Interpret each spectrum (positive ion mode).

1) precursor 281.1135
88.039 : 8% = C3H6NO2+ (loss of C10H11NO3), 91.055 : 8% = C7H7+ benzyl/tropylium, 103.054 : 9% = C8H7+ (loss of C5H10N2O5), 120.081 : 100% = C8H10N+ phenylalanine immonium, 121.084 : 7%, 130.066 : 6% = C9H8N+ (loss of C4H9NO5), 131.049 : 5% = C9H7O+ (loss of C4H10N2O4), 149.062 : 5%, 166.086 : 18% = C9H12NO2+ (loss of C4H5NO3), 172.076 : 7% = C11H10NO+ (loss of C2H7NO4), 175.087 : 20% = C10H11N2O+ (loss of C3H6O4), 190.087 : 5% = C11H12NO2+ (loss of C2H5NO3), 200.071 : 19% = C12H10NO2+ (loss of CH7NO3), 235.104 : 4%
Assignment: [M+H]+ of Asp-Phe (C13H16N2O5); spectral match. NC(CC(=O)O)C(O)=NC(Cc1ccccc1)C(=O)O A positional isomer or stereoisomer could give the same spectrum. Elutes at 56 s.

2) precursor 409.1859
98.060 : 4% = C5H8NO+, 126.054 : 6% = C6H8NO2+, 132.082 : 4%, 144.082 : 8% = C10H10N+, 146.059 : 17% = C9H8NO+, 147.064 : 6%, 188.070 : 100% = C11H10NO2+, 189.074 : 17%, 205.096 : 27% = C11H13N2O2+, 206.097 : 4%, 213.124 : 11% = C10H17N2O3+ (loss of C12H8N2O), 227.079 : 4%, 310.179 : 9% = C20H24NO2+ (loss of C2HN3O2), 407.229 : 5%
Assignment: Composition C22H25N4O4+; not identified further. Likely class: Indoles and derivatives. Elutes at 57 s.
Possible structures for C11H12N2O2 [2M+H]+ (probability): Tryptophan, NC(Cc1c[nH]c2ccccc12)C(=O)O (30%) | not listed (70%)

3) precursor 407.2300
98.060 : 6% = C5H8NO+, 116.069 : 11%, 126.054 : 8% = C6H8NO2+, 132.082 : 6%, 146.059 : 25% = C9H8NO+, 159.091 : 10% = C10H11N2+, 188.071 : 100% = C11H10NO2+, 189.074 : 7%, 205.074 : 8%, 205.096 : 20% = C11H13N2O2+, 213.125 : 43% = C10H17N2O3+ (loss of C15H14), 214.128 : 8%, 310.177 : 25%, 407.234 : 7% = precursor
Assignment: Tentative: FA 14:4 amide of tryptophan (C25H30N2O3, [M+H]+). Double-bond position and branching are not determined. Elutes at 59 s.

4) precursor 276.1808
84.047 : 5%, 84.081 : 11% = C5H10N+ (loss of C8H16O5), 85.029 : 100% = C4H5O2+ (loss of C9H21NO3), 86.034 : 5%, 103.038 : 8% = C4H7O3+ (loss of C9H19NO2), 120.081 : 9% = C8H10N+ (loss of C5H16O5), 144.103 : 29% = C7H14NO2+ (loss of C6H12O3), 145.050 : 14% = C6H9O4+ (loss of C7H17NO), 199.096 : 10% = C10H15O4+ (loss of C3H11NO), 217.108 : 7% = C10H17O5+ (loss of C3H9N), 276.181 : 23% = precursor
Assignment: CAR 6:0;O, C13H25NO5, [M+H]+; acylcarnitine by its class-specific fragments. Elutes at 67 s.

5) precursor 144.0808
89.036 : 4%, 90.045 : 6%, 91.054 : 34% = C7H7+ (loss of C3H3N), 95.051 : 4%, 103.055 : 4% = C8H7+ (loss of C2H3N), 115.054 : 58% = C9H7+ (loss of CH3N), 116.059 : 13%, 117.059 : 40%, 118.068 : 7%, 127.053 : 10% = C10H7+ (loss of NH3), 128.055 : 7%, 129.057 : 7%, 142.065 : 14%, 144.080 : 100% = precursor
Assignment: Composition C10H10N+; not identified further. Elutes at 78 s.

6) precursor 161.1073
91.054 : 4% = C7H7+ (loss of C3H6N2), 92.057 : 3%, 115.054 : 17% = C9H7+ (loss of CH6N2), 116.057 : 3%, 117.068 : 24%, 118.064 : 7% = C8H8N+ (loss of C2H5N), 127.055 : 5%, 128.053 : 6%, 143.074 : 41%, 144.080 : 100% = C10H10N+ (loss of NH3), 145.064 : 5%, 145.085 : 22%, 155.061 : 17%
Assignment: Composition C10H13N2+; not identified further. Elutes at 79 s.

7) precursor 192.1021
106.065 : 7% = C7H8N+ (loss of C4H6O2), 107.073 : 6%, 108.081 : 21% = C7H10N+ (loss of C4H4O2), 134.060 : 27% = C8H8NO+ (loss of C3H6O), 135.045 : 15% = C8H7O2+ (loss of C3H7N), 149.084 : 22%, 150.091 : 47% = C9H12NO+ (loss of C2H2O), 174.093 : 7%, 192.103 : 100% = precursor
Assignment: Composition C11H14NO2+; not identified further. Likely class: Pyridines and derivatives. Elutes at 164 s.

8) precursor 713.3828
169.133 : 8% = C9H17N2O+, 197.130 : 13%, 212.103 : 24% = C9H14N3O3+, 298.177 : 8%, 311.171 : 23%, 399.189 : 7%, 416.214 : 48%, 417.218 : 12%, 509.272 : 8%, 517.260 : 8%, 580.347 : 6%, 608.344 : 9% = C28H46N7O8+ (loss of C3H7NO3), 614.316 : 9% = C26H44N7O10+ (loss of C5H9NO), 713.383 : 100% = precursor
Assignment: Likely formula C31H52N8O11 ([M+H]+, ion C31H53N8O11+). Elutes at 189 s.
Possible structures for C31H52N8O11 [M+H]+ (probability): CC(C)C(N)C(=O)N1CCCC1C(=O)NC(C(=O)N1CCCC1C(=O)NC(CC(N)=O)C(=O)NC(C(=O)NC(CO)C(=O)O)C(C)C)C(C)O (in silico) (15%) | not listed (85%)

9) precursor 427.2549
70.066 : 16% = C4H8N+, 86.097 : 20% = C5H12N+, 110.072 : 23% = C5H8N3+, 116.070 : 31% = C5H10NO2+, 129.102 : 15% = C6H13N2O+, 156.079 : 15%, 171.113 : 87% = C8H15N2O2+, 183.150 : 48% = C10H19N2O+, 199.109 : 100% = C9H15N2O3+, 211.144 : 38% = C11H19N2O2+, 217.120 : 19% = C9H17N2O4+, 227.103 : 11% = C10H15N2O4+, 312.190 : 27% = C15H26N3O4+ (loss of C5H9NO2), 314.168 : 11% = C14H24N3O5+ (loss of C6H11NO)
Assignment: Likely formula C20H34N4O6 ([M+H]+, ion C20H35N4O6+). Elutes at 192 s.
Possible structures for C20H34N4O6 [M+H]+ (probability): CCC(C)C(NC(=O)C1CCCN1C(=O)C(N)C(C)O)C(=O)N1CCCC1C(=O)O (in silico) (7%) | CC(C)CC(NC(=O)C1CCCN1C(=O)C(N)C(C)O)C(=O)N1CCCC1C(=O)O (in silico) (6%) | not listed (87%)

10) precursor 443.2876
70.066 : 8% = C4H8N+, 84.083 : 7%, 86.098 : 17% = C5H12N+, 110.069 : 6%, 129.101 : 14% = C6H13N2O+, 183.150 : 100% = C10H19N2O+, 184.152 : 17%, 211.145 : 74% = C11H19N2O2+, 212.147 : 9%, 233.149 : 14% = C10H21N2O4+, 312.190 : 8% = C15H26N3O4+ (loss of C6H13NO2), 330.202 : 44% = C15H28N3O5+ (loss of C6H11NO), 331.202 : 7%, 443.285 : 15% = precursor
Assignment: Likely formula C21H38N4O6 ([M+H]+, ion C21H39N4O6+). Elutes at 192 s.
Possible structures for C21H38N4O6 [M+H]+ (probability): CCC(C)C(N)C(=O)N1CCCC1C(=O)NC(C(=O)NC(C(=O)O)C(C)O)C(C)CC (in silico) (6%) | CCC(C)C(N)C(=O)N1CCCC1C(=O)NC(CC(C)C)C(=O)NC(C(=O)O)C(C)O (in silico) (4%) | not listed (90%)

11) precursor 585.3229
133.061 : 18% = C4H9N2O3+, 183.149 : 14% = C10H19N2O+, 199.107 : 31% = C9H15N2O3+, 211.144 : 24% = C11H19N2O2+, 215.140 : 14% = C10H19N2O3+, 227.102 : 100%, 246.144 : 34% = C10H20N3O4+, 340.186 : 91% = C16H26N3O5+, 341.189 : 16%, 453.273 : 15%, 455.213 : 18% = C20H31N4O8+ (loss of C6H14N2O), 472.240 : 77%, 473.243 : 18%, 585.322 : 73% = precursor
Assignment: Likely formula C26H44N6O9 ([M+H]+, ion C26H45N6O9+). Elutes at 208 s.
Possible structures for C26H44N6O9 [M+H]+ (probability): CCC(C)C(N)C(=O)N1CCCC1C(=O)NC(CCC(=O)O)C(=O)NC(C(=O)NC(CC(N)=O)C(=O)O)C(C)CC (in silico) (11%) | CCC(C)C(N)C(=O)N1CCCC1C(=O)NC(CCC(=O)O)C(=O)NC(CC(C)C)C(=O)NC(CC(N)=O)C(=O)O (in silico) (4%) | not listed (85%)

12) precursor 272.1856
83.086 : 9% = C6H11+ (loss of C8H15NO4), 85.029 : 100% = C4H5O2+ (loss of C10H21NO2), 86.032 : 5%, 129.091 : 6% = C7H13O2+ (loss of C7H13NO2), 144.102 : 14% = C7H14NO2+ (loss of C7H12O2), 213.112 : 33% = C11H17O4+ (loss of C3H9N), 272.185 : 36% = precursor
Assignment: CAR 7:1, C14H25NO4, [M+H]+; acylcarnitine by its class-specific fragments. Double-bond position and branching are not determined. Elutes at 208 s.

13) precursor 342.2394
70.065 : 20% = C4H8N+, 86.100 : 6%, 120.078 : 6%, 126.055 : 4% = C6H8NO2+, 183.152 : 5%, 197.100 : 3%, 211.143 : 4% = C11H19N2O2+ (loss of C6H13NO2), 229.154 : 100% = C11H21N2O3+ (loss of C6H11NO), 230.159 : 11%
Assignment: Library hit: diprotin A; C17H31N3O4; [M+H]+; CCC(C)C(N)C(=O)N1CCCC1C(=O)NC(C(=O)O)C(C)CC. Stereochemistry is not determined. Elutes at 213 s.

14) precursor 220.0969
79.054 : 11% = C6H7+ (loss of C6H7NO3), 91.054 : 19% = C7H7+ (loss of C5H7NO3), 103.053 : 19% = C8H7+ (loss of C4H7NO3), 105.069 : 100% = C8H9+ (loss of C4H5NO3), 106.073 : 9%, 107.049 : 16% = C7H7O+ (loss of C5H7NO2), 117.066 : 8%, 128.062 : 10%, 129.071 : 27% = C10H9+ (loss of C2H5NO3), 130.064 : 12% = C9H8N+ (loss of C3H6O3), 144.082 : 10% = C10H10N+ (loss of C2H4O3), 155.060 : 14%, 156.081 : 37% = C11H10N+ (loss of CH2O2 + H2O), 174.091 : 25% = C11H12NO+ (loss of CH2O2)
Assignment: Composition C12H14NO3+; not identified further. Elutes at 215 s.

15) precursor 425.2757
70.065 : 20% = C4H8N+, 84.081 : 23% = C5H10N+, 86.098 : 28% = C5H12N+, 116.071 : 29% = C5H10NO2+, 129.102 : 69% = C6H13N2O+, 169.134 : 100% = C9H17N2O+, 183.151 : 69% = C10H19N2O+, 186.123 : 27% = C8H16N3O2+, 197.129 : 43% = C10H17N2O2+, 211.144 : 86% = C11H19N2O2+, 215.138 : 17% = C10H19N2O3+, 310.212 : 16% = C16H28N3O3+ (loss of C5H9NO2), 312.191 : 17% = C15H26N3O4+ (loss of C6H11NO), 398.275 : 14%
Assignment: Likely formula C21H36N4O5 ([M+H]+, ion C21H37N4O5+). Elutes at 220 s.
Possible structures for C21H36N4O5 [M+H]+ (probability): CC(C)CC(N)C(=O)N1CCCC1C(=O)NC(C(=O)N1CCCC1C(=O)O)C(C)C (in silico) (14%) | CCC(C)C(N)C(=O)N1CCCC1C(=O)NC(C(=O)N1CCCC1C(=O)O)C(C)C (in silico) (4%) | not listed (82%)

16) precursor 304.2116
85.028 : 100% = C4H5O2+, 86.030 : 9%, 97.105 : 7%, 125.097 : 4% = C8H13O+ (loss of C7H17NO4), 129.078 : 4%, 137.046 : 4% = C4H9O5+ (loss of C11H21N), 144.103 : 37% = C7H14NO2+ (loss of C8H16O3), 145.050 : 21% = C6H9O4+ (loss of C9H21NO), 145.103 : 4%, 227.126 : 10% = C12H19O4+ (loss of C3H11NO), 304.212 : 59% = precursor
Assignment: CAR 8:0;O, C15H29NO5, [M+H]+; acylcarnitine by its class-specific fragments. Elutes at 222 s.

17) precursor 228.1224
84.044 : 5% = C4H6NO+ (loss of C7H12O3), 98.059 : 29% = C5H8NO+ (loss of C6H10O3), 108.045 : 9% = C6H6NO+ (loss of C5H12O3), 114.054 : 14% = C5H8NO2+ (loss of C6H10O2), 122.059 : 10% = C7H8NO+ (loss of C4H10O3), 126.054 : 79% = C6H8NO2+ (loss of C5H10O2), 138.054 : 13% = C7H8NO2+ (loss of C4H10O2), 138.089 : 4%, 139.061 : 9%, 140.070 : 70% = C7H10NO2+ (loss of C4H8O2), 140.106 : 17% = C8H14NO+ (loss of C3H4O3), 141.075 : 5%, 182.117 : 100% = C10H16NO2+ (loss of CH2O2), 183.122 : 11%
Assignment: Likely formula C11H17NO4 ([M+H]+, ion C11H18NO4+). Elutes at 243 s.

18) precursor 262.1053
91.055 : 30% = C7H7+ (loss of C7H9NO4), 103.054 : 7% = C8H7+ (loss of C6H9NO4), 117.069 : 10% = C9H9+ (loss of C5H7NO4), 129.069 : 6% = C10H9+ (loss of C4H7NO4), 143.085 : 6% = C11H11+ (loss of C3H5NO4), 155.071 : 7% = C8H11O3+ (loss of C6H5NO), 156.079 : 18% = C11H10N+ (loss of C3H6O4), 170.096 : 17% = C12H12N+ (loss of C2H4O4), 172.075 : 25% = C11H10NO+ (loss of C3H6O3), 173.081 : 17% = C8H13O4+ (loss of C6H3N), 174.090 : 14% = C11H12NO+ (loss of C3H4O3), 198.091 : 16% = C13H12NO+ (loss of CH2O2 + H2O), 216.100 : 100% = C13H14NO2+ (loss of CH2O2), 217.102 : 9%
Assignment: Likely formula C14H15NO4 ([M+H]+, ion C14H16NO4+). Elutes at 255 s.

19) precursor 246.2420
88.076 : 7%, 106.087 : 7%, 149.012 : 3%, 184.205 : 3% = C12H26N+ (loss of C2H6O2), 202.216 : 4% = C12H28NO+ (loss of C2H4O), 228.233 : 17% = C14H30NO+ (loss of H2O), 246.242 : 100% = precursor
Assignment: Composition C14H32NO2+; not identified further. Elutes at 302 s.

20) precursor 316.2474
85.029 : 100% = C4H5O2+, 105.035 : 11%, 144.102 : 27% = C7H14NO2+ (loss of C10H20O2), 149.058 : 38% = C9H9O2+ (loss of C8H25NO2), 155.141 : 17%, 170.077 : 9%, 194.190 : 21% = C13H24N+ (loss of C4H10O4), 252.194 : 8% = C15H26NO2+ (loss of C2H8O2), 257.173 : 24% = C14H25O4+ (loss of C3H9N), 268.224 : 7%, 296.221 : 42%, 297.225 : 9%, 298.180 : 12%, 316.247 : 42% = precursor
Assignment: Level 3: CAR 10:0 | C17H33NO4 | [M+H]+. Branching and the place of the chain on the backbone are not determined. Elutes at 326 s.

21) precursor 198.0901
91.054 : 31% = C7H7+ (loss of C6H5NO), 104.050 : 18% = C7H6N+ (loss of C6H6O), 109.052 : 26%, 128.062 : 30%, 143.080 : 14%, 154.064 : 84% = C11H8N+ (loss of C2H4O), 155.069 : 66%, 156.077 : 15%, 168.080 : 27% = C12H10N+ (loss of CH2O), 169.089 : 15%, 170.095 : 32%, 180.078 : 15%, 183.065 : 14%, 198.090 : 100% = precursor
Assignment: Composition C13H12NO+; not identified further. Elutes at 338 s.

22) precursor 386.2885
81.070 : 23% = C6H9+, 83.084 : 7% = C6H11+, 85.029 : 7% = C4H5O2+, 95.085 : 42% = C7H11+, 109.101 : 65% = C8H13+, 123.115 : 12%, 144.097 : 14%, 145.049 : 6% = C6H9O4+, 165.163 : 24% = C12H21+, 183.171 : 28%, 184.177 : 6%, 229.104 : 7%, 230.112 : 5%, 386.289 : 100% = precursor
Assignment: Composition C21H40NO5+; not identified further. Elutes at 353 s.

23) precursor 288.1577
105.032 : 5%, 131.002 : 5%, 135.043 : 100% = C8H7O2+ methylenedioxybenzyl or methoxybenzoyl, 136.046 : 11%, 138.091 : 27% = C8H12NO+ (loss of C9H10O2), 139.096 : 4%, 143.047 : 3%, 145.065 : 4%, 201.054 : 11%, 288.158 : 35% = precursor
Assignment: [M+H]+, C17H21NO3, O=C(C=CCCc1ccc2c(c1)OCO2)N1CCCCC1, Piperanine [level 2]. Elutes at 356 s.

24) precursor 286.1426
115.054 : 19% = C9H7+ (loss of C8H13NO3), 135.044 : 38% = C8H7O2+ (loss of C9H13NO), 143.048 : 21% = C10H7O+ (loss of C7H13NO2), 151.097 : 4%, 159.044 : 6% = C10H7O2+ (loss of C7H13NO), 171.044 : 24% = C11H7O2+ (loss of C6H13NO), 173.059 : 9% = C11H9O2+ (loss of C6H11NO), 201.054 : 100% = C12H9O3+ (loss of C5H11N), 202.057 : 10%, 286.143 : 17% = precursor
Assignment: Piperine, C17H19NO3, [M+H]+, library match (level 2). SMILES O=C(C=CC=Cc1ccc2c(c1)OCO2)N1CCCCC1 Stereochemistry is not determined. Elutes at 361 s.

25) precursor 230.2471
58.067 : 12%, 110.056 : 3%, 110.072 : 6%, 212.236 : 38% = C14H30N+ (loss of H2O), 213.239 : 7%, 230.247 : 100% = precursor
Assignment: Likely formula C14H31NO ([M+H]+, ion C14H32NO+). Elutes at 366 s.
Possible structures for C14H31NO [M+H]+ (probability): 12-(dimethylamino)dodecan-6-ol, CCCCCC(O)CCCCCCN(C)C (22%) | 1-(undecylamino)propan-2-ol, CCCCCCCCCCCNCC(C)O (5%) | CCCCCCCCC(CN(C)C)C(C)O (in silico) (3%) | not listed (70%)

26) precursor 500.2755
91.054 : 14% = C7H7+, 93.069 : 11% = C7H9+, 105.068 : 9%, 107.086 : 9% = C8H11+, 119.084 : 18%, 121.101 : 12% = C9H13+, 129.055 : 16% = C6H9O3+, 131.083 : 14%, 133.100 : 15% = C10H13+, 145.099 : 9%, 159.117 : 12% = C12H15+, 328.266 : 13% = C22H34NO+ (loss of C3H9O6P), 359.256 : 100% = C23H35O3+ (loss of C2H8NO4P), 360.262 : 25%
Assignment: Composition C25H43NO7P+; not identified further. Elutes at 385 s.

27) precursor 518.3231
104.106 : 16% = C5H14NO+, 124.999 : 7% = C2H6O4P+, 184.072 : 100% = C5H15NO4P+, 185.075 : 5%, 258.108 : 4%, 335.255 : 3%, 500.312 : 4%, 518.323 : 19% = precursor
Assignment: LPC 18:3, C26H48NO7P, [M+H]+; lysophosphatidylcholine by its class-specific fragments. Elutes at 390 s.

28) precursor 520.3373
86.097 : 4% = C5H12N+, 104.107 : 21% = C5H14NO+, 124.999 : 7% = C2H6O4P+, 184.073 : 100% = C5H15NO4P+, 185.076 : 7%, 502.327 : 4% = C26H49NO6P+ (loss of H2O), 520.337 : 19% = precursor
Assignment: LPC 18:2, C26H50NO7P, [M+H]+; lysophosphatidylcholine by its class-specific fragments. Double-bond position and branching are not determined. Elutes at 409 s.

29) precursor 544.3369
86.097 : 4%, 104.107 : 19% = C5H14NO+, 124.999 : 5% = C2H6O4P+, 184.073 : 100% = C5H15NO4P+, 185.076 : 7%, 296.240 : 9%, 399.264 : 5% = C22H40O4P+ (loss of C6H11NO3), 483.245 : 9%, 526.326 : 3%, 544.337 : 17% = precursor
Assignment: Level 3: LPC 20:4 | C28H50NO7P | [M+H]+. Double-bond position and branching are not determined. Elutes at 410 s.

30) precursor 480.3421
86.096 : 14% = C5H12N+, 98.985 : 4%, 104.106 : 59% = C5H14NO+, 105.111 : 3%, 124.999 : 37% = C2H6O4P+, 151.012 : 3%, 166.063 : 4% = C5H13NO3P+, 181.027 : 24%, 184.072 : 100% = C5H15NO4P+, 185.076 : 4%, 240.098 : 25% = C8H19NO5P+, 337.275 : 16% = C21H37O3+ (loss of C3H14NO3P), 478.327 : 72%, 480.341 : 15% = precursor
Assignment: Likely formula C24H50NO6P ([M+H]+, ion C24H51NO6P+). Elutes at 411 s.

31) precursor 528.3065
81.071 : 5% = C6H9+, 93.069 : 5% = C7H9+, 105.070 : 7% = C8H9+, 109.099 : 5%, 131.084 : 6% = C10H11+, 133.098 : 7%, 145.102 : 4% = C11H13+, 147.115 : 5%, 159.118 : 4% = C12H15+, 184.073 : 10% = C5H15NO4P+, 387.288 : 100% = C25H39O3+ (loss of C2H8NO4P), 388.289 : 30%, 389.292 : 5%, 471.251 : 9% = C24H40O7P+ (loss of C3H7N)
Assignment: Composition C27H47NO7P+; not identified further. Elutes at 412 s.

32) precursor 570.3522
104.107 : 20% = C5H14NO+, 124.999 : 6% = C2H6O4P+, 184.073 : 100% = C5H15NO4P+, 185.076 : 5%, 258.110 : 3%, 570.352 : 24% = precursor
Assignment: [M+H]+ of LPC 22:5, C30H52NO7P (rule-based lipid annotation). Elutes at 419 s.

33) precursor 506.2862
95.087 : 8%, 109.101 : 10% = C8H13+, 133.101 : 9% = C10H13+, 147.120 : 7%, 163.148 : 9% = C12H19+, 175.147 : 7% = C13H19+, 184.072 : 27% = C5H15NO4P+, 306.277 : 12% = C20H36NO+, 332.292 : 12%, 363.289 : 80% = C23H39O3+ (loss of CH6NO5P), 364.292 : 17%, 365.267 : 100% = C22H37O4+ (loss of C2H8NO4P), 366.270 : 32%, 367.270 : 7%
Assignment: Composition C24H45NO8P+; not identified further. Elutes at 419 s.

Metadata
Source given for the study: food metagenome
Acquired on: maXis
Preparation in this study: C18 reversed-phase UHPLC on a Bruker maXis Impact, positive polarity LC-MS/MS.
Sample metadata: material: boneless chuck roast; method: maXis Impact C18 RP-UHPLC positive mode; setting: food
Title: GFOP CMI workshop test data
Repository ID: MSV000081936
